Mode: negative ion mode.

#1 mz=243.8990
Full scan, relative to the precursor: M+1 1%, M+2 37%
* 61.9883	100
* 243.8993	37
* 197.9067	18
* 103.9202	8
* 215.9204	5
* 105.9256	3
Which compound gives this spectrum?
Not annotated. tR 2.2 min. CE 57.

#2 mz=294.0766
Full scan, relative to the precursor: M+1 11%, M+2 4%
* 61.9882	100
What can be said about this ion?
The ion is C9H16N3O6S-. tR 2.3 min. CE 57.

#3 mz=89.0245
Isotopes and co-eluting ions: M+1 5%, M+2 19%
* 89.0244	100 [precursor]
* 59.0136	51 [C2H3O2- loss of CH2O]
* 62.0430	8
* 51.9917	7
Identity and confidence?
C3H5O3-; most likely C3H6O3 as [M-H]-. No structure assigned. tR 2.3 min. CE 57.
Ranked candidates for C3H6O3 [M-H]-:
- 32% 3-hydroxypropionic acid, O=C(O)CCO
- 12% Methoxyacetic acid, COCC(=O)O
- 8% 3-(hydroxymethyl)oxiran-2-ol, OCC1OC1O
- 48% none of these

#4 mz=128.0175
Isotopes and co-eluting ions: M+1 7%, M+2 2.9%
* 101.0067	100 [C4H5OS- loss of HCN]
* 57.9755	93 [CNS- loss of C4H6O]
* 128.0175	59 [precursor]
* 86.0071	27 [C3H4NS- loss of C2H2O]
* 58.9960	25 [C2H3S- loss of C3H3NO]
* 63.0211	20
Which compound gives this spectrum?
C5H6NOS-; most likely C5H7NOS as [M-H]-. No structure assigned. tR 2.4 min. CE 57.
Ranked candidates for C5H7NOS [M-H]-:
- 10% 3-oxobutan-2-yl thiocyanate, CC(=O)C(C)SC#N
- 90% none of these

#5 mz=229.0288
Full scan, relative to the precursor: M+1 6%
* 74.0247	100 [C2H4NO2-]
* 57.9754	88 [CNS-]
* 186.0110	43 [C6H6N2O3S-•]
* 92.9958	41
* 109.0410	37 [C5H5N2O-]
* 187.0183	34 [C6H7N2O3S- loss of C2H2O]
* 151.0515	29 [C7H7N2O2- loss of CH2O2S]
* 195.0413	25 [C8H7N2O4- loss of H2S]
* 100.0043	24 [C3H2NO3-]
* 97.0406	22 [C4H5N2O-]
* 142.0213	22 [C5H6N2OS-•]
* 188.9979	19 [C5H5N2O4S- loss of C3H4]
* 169.0081	18 [C6H5N2O2S- loss of C2H4O2]
* 185.8754	17
* 68.9960	17
* 208.9847	15
* 143.0295	15
* 128.0176	14 [C5H6NOS-]
* 216.2581	11
Best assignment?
The ion is C8H9N2O4S-. tR 2.7 min. CE 57.

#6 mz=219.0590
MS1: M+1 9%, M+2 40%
* 183.0823	100 [C10H12FO2- loss of HCl]
* 139.0929	13 [C9H12F- loss of CHClO2]
* 85.0372	6
* 178.9925	6
* 135.0060	6
Best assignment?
C10H13ClFO2- fits the precursor and fragments; [M-H]- of C10H14ClFO2. Structure not assigned. tR 2.9 min. CE 57.

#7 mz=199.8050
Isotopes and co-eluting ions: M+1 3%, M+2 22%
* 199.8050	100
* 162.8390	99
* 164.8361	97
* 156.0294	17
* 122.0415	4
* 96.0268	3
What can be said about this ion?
Unknown. tR 3.0 min. CE 57.

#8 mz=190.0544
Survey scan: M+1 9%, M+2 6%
* 148.0437	100 [C5H10NO2S- loss of C2H2O]
* 142.0509	90 [C6H8NO3- loss of CH4S]
* 190.0542	63 [precursor]
* 143.8653	60
* 102.9490	48
* 161.8755	38
* 84.0456	31 [C4H6NO-]
* 98.0612	20 [C5H8NO- loss of C2H4O2S]
* 61.9883	19
* 146.9386	16
* 101.9519	9
* 145.9410	8
* 112.0403	8 [C5H6NO2- loss of C2H6OS]
* 161.8892	6
* 99.9256	6
* 180.0223	5
Which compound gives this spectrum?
The ion is C7H12NO3S-. Class: Carboxylic acids and derivatives. tR 3.1 min. CE 57.

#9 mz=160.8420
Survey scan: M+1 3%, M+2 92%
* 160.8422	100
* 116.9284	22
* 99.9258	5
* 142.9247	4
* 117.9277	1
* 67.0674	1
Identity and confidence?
Unknown. tR 3.2 min. CE 57.

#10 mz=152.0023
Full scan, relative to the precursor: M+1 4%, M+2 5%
* 79.9574	100
* 88.0403	35 [C3H6NO2- loss of O2S]
* 152.0022	27 [precursor]
What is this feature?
C3H6NO4S-; most likely C3H7NO4S as [M-H]-. No structure assigned. tR 3.2 min. CE 57.
Ranked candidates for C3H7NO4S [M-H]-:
- 22% 2-(methylamino)-2-oxoethanesulfonic acid, CNC(=O)CS(=O)(=O)O
- 4% 1-amino-1-oxopropane-2-sulfonic acid, CC(C(N)=O)S(=O)(=O)O
- 74% none of these

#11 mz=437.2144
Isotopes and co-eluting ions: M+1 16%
* 218.1031	100 [C9H16NO5-]
* 88.0402	50 [C3H6NO2-]
* 146.0821	28 [C6H12NO3-]
* 117.0277	8
* 110.9075	8
* 240.1923	8
Annotation?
The ion is C18H33N2O10-. tR 3.3 min. CE 57.

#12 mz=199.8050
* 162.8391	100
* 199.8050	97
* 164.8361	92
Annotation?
Unknown. tR 3.3 min. CE 57.

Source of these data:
Sample origin: Homo sapiens; Rickettsia parkeri
Mass spectrometer: Thermo Q Exactive HF hybrid Orbitrap
Preparation in this study: Cells washed in PBS, scraped, extracted in ice-cold methanol with internal lipid standards; HILIC metabolomics and lipidomics on Q Exactive HF, positive and negative mode separately, full MS-ddMS2.
Sample: time: 4 days; strain: A549; treatment: Rickettsia parkeri infection; material: A549 cells; genotype: Rickettsia parkeri & human
Study: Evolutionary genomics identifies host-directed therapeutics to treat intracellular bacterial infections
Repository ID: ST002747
